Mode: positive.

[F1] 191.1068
131.0860 10000 C10H11+ loss of C2H4O2; 145.1016 3940 C11H13+ loss of CH2O2; 191.1072 2937 precursor; 146.0605 2676; 133.1016 1251 C10H13+ loss of C2H2O2; 149.0965 975 C10H13O+ loss of C2H2O; 133.0653 882 C9H9O+ loss of C3H6O; 105.0705 860 C8H9+ loss of C4H6O2; 173.1329 819; 174.0555 801; 107.0861 636 C8H11+ loss of C4H4O2; 91.0550 623 C7H7+; 173.0966 617 C12H13O+ loss of H2O; 119.0860 602 C9H11+ loss of C3H4O2; 163.1121 596 C11H15O+ loss of CO; 95.0862 502 C7H11+ loss of C5H4O2; 81.0707 468 C6H9+; 117.0704 464 C9H9+ loss of C3H6O2; 147.1171 432 C11H15+ loss of CO2; 121.1017 389; 93.0706 348; 71.0501 341; 109.1019 341; 135.0811 308; 149.0603 293; 67.0551 277; 129.0705 274; 135.1172 229
Assignment: The ion is C12H15O2+. (p = 0.99). RT = 11.2 min

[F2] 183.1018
183.1021 10000 precursor; 137.0965 3596 C9H13O+ loss of CH2O2; 105.0705 3345 C8H9+ loss of C2H6O3; 165.0915 3142 C10H13O2+ loss of H2O; 147.0809 2047 C10H11O+ loss of 2 H2O; 109.0654 1959 C7H9O+ loss of C3H6O2; 119.0861 1647 C9H11+ loss of CH2O2 + H2O; 123.0810 1404 C8H11O+ loss of C2H4O2; 95.0863 834 C7H11+ loss of C3H4O3; 109.1019 723 C8H13+ loss of C2H2O3; 93.0706 683 C7H9+ loss of C3H6O3; 121.0653 506 C8H9O+ loss of C2H6O2; 81.0707 305 C6H9+; 67.0552 303 C5H7+; 123.0447 290 C7H7O2+ loss of C3H8O; 91.0550 250 C7H7+ loss of C3H8O3; 95.0499 224 C6H7O+ loss of C4H8O2; 57.0345 204 C3H5O+; 137.0611 179 C8H9O2+ loss of C2H6O; 121.1016 163 C9H13+ loss of CH2O3; 105.0341 154 C7H5O+ loss of C3H10O2; 79.0551 150 C6H7+; 155.1072 119; 141.0914 109; 99.0448 103; 125.0602 102; 69.0345 99; 123.1171 97
Assignment: C10H15O3+; most likely C10H14O3 as [M+H]+. No structure assigned. (p = 0.84). RT = 11.2 min

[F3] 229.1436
133.1016 10000 C10H13+ loss of C2H8O4; 99.0811 9023 C6H11O+; 97.0655 5186 C6H9O+; 169.0752 5039; 193.1231 4910 C12H17O2+ loss of 2 H2O; 71.0500 4260 C4H7O+; 168.0742 3843; 121.1017 3540 C9H13+; 175.1123 3416 C12H15O+ loss of 3 H2O; 147.1173 3142 C11H15+ loss of CH6O4; 167.0708 2944 C9H11O3+ loss of C3H10O; 211.1336 2715 C12H19O3+ loss of H2O; 109.1018 2654 C8H13+; 181.1228 2292 C11H17O2+ loss of CH4O2; 81.0707 2216 C6H9+; 119.0861 1969 C9H11+; 151.1123 1724 C10H15O+ loss of C2H6O3; 67.0552 1610 C5H7+; 212.1289 1591; 131.0860 1583 C10H11+ loss of C2H10O4; 91.0550 1562 C7H7+; 107.0862 1355 C8H11+; 153.0551 1322; 93.0706 1223 C7H9+; 95.0862 1203 C7H11+; 123.0809 1170 C8H11O+; 165.1279 1147 C11H17O+ loss of CH2O2 + H2O; 105.0705 1140 C8H9+
Assignment: The ion is C12H21O4+. May be an in-source fragment. (p = 0.98). RT = 11.2 min

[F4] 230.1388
99.0811 10000 C6H11O+; 109.1017 2981 C8H13+; 81.0707 1670 C6H9+; 212.1288 1125 C11H18NO3+ loss of H2O; 156.0659 1007 C7H10NO3+ loss of C4H10O; 230.1395 887 precursor; 166.1230 803 C10H16NO+ loss of CH2O2 + H2O; 137.0965 634 C9H13O+ loss of C2H7NO3; 76.0402 632 C2H6NO2+; 155.1071 426 C9H15O2+ loss of C2H5NO2; 67.0552 287; 173.1178 286; 135.1172 232; 95.0863 221; 133.1017 209
Assignment: The ion is C11H20NO4+. Class: Carboxylic acids and derivatives. (p = 1.00). RT = 11.2 min

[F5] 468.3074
468.3079 10000 precursor; 156.0771 6216 C6H10N3O2+; 110.0718 3687 C5H8N3+; 422.3026 2859 C23H40N3O4+ loss of CH2O2; 112.0875 436 C5H10N3+; 184.0739 417; 424.3185 398 C23H42N3O4+ loss of CO2; 95.0611 352 C5H7N2+; 344.1738 338; 450.2983 309; 277.2171 309; 295.2278 204; 404.2920 193; 109.1018 176; 84.0815 159 C5H10N+; 125.0965 152; 189.1126 148 C9H17O4+; 81.0707 146; 423.2879 135; 99.0811 129; 121.1018 127
Assignment: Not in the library, but it fragments like *NC(Cc1cnc[nH]1)C(=O)O with * = one 13:1 alkyl chain offset by +132.0423 = +C5H8O4. So [M+H]+ of C24H41N3O6. Treat the relationship as a lead only. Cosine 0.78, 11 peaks. RT = 11.2 min

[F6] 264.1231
116.0712 10000 C5H10NO2+; 70.0660 4485 C4H8N+; 107.0498 2499 C7H7O+; 102.0556 1171 C4H8NO2+; 264.1235 1154 precursor; 147.0445 1034 C9H7O2+; 134.0275 1022; 69.0708 880 C5H9+; 218.1183 663 C13H16NO2+ loss of CH2O2; 246.1529 648; 200.1473 365; 88.0223 349; 56.0505 275; 136.0430 257; 118.0868 255; 111.1174 249; 211.1337 232
Assignment: C14H18NO4+; most likely C14H17NO4 as [M+H]+. No structure assigned. Class: Carboxylic acids and derivatives. (p = 0.93). RT = 11.2 min.
Candidates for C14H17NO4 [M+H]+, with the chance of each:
- O=C(O)C1CCCN1C(=O)CCc1ccc(O)cc1 (in silico) (0.20)
- something else (0.80)

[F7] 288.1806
270.1706 10000 C14H24NO4+ loss of H2O; 252.1599 6865 C14H22NO3+ loss of 2 H2O; 191.1073 1153 C12H15O2+ loss of C2H11NO3; 181.1229 972 C11H17O2+; 163.1122 714 C11H15O+; 227.1284 652 C12H19O4+ loss of C2H7NO; 111.0446 549 C6H7O2+; 62.0610 474 C2H8NO+; 209.1180 356; 271.1742 262; 153.1278 232; 109.1018 228; 234.1495 225; 173.0967 203
Assignment: C14H26NO5+; most likely C14H25NO5 as [M+H]+. No structure assigned. (p = 0.97). RT = 11.2 min.
Candidates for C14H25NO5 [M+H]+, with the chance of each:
- O=C(O)CCCCCCCC(=O)CCC(=O)NCCO (0.16)
- something else (0.84)

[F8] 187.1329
81.0707 10000 C6H9+; 123.1173 7837 C9H15+ loss of CH2O2 + H2O; 67.0551 4326 C5H7+; 141.1278 1469 C9H17O+ loss of CH2O2; 109.1018 1318 C8H13+ loss of C2H6O3; 109.0654 710 C7H9O+ loss of C3H10O2; 95.0863 671 C7H11+ loss of C3H8O3; 55.0552 670 C4H7+; 127.1122 523 C8H15O+ loss of C2H4O2; 85.0655 454 C5H9O+; 133.1017 415 C10H13+ loss of 3 H2O; 83.0863 388; 97.1019 382; 123.0811 352; 113.0603 334; 141.0914 302; 79.0550 253; 151.1122 253; 124.1207 201
Assignment: C10H19O3+; most likely C10H18O3 as [M+H]+. No structure assigned. (p = 0.82). RT = 11.2 min

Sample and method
Sample origin: Mus musculus
MS platform: Q-Exactive
Study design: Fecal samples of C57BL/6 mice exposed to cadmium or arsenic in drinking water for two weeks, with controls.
Medium: drinking water
Material: feces
Method: nanoLC Q-Exactive positive DDA
Strain: C57BL/6
Time: 2 weeks exposure
Dataset: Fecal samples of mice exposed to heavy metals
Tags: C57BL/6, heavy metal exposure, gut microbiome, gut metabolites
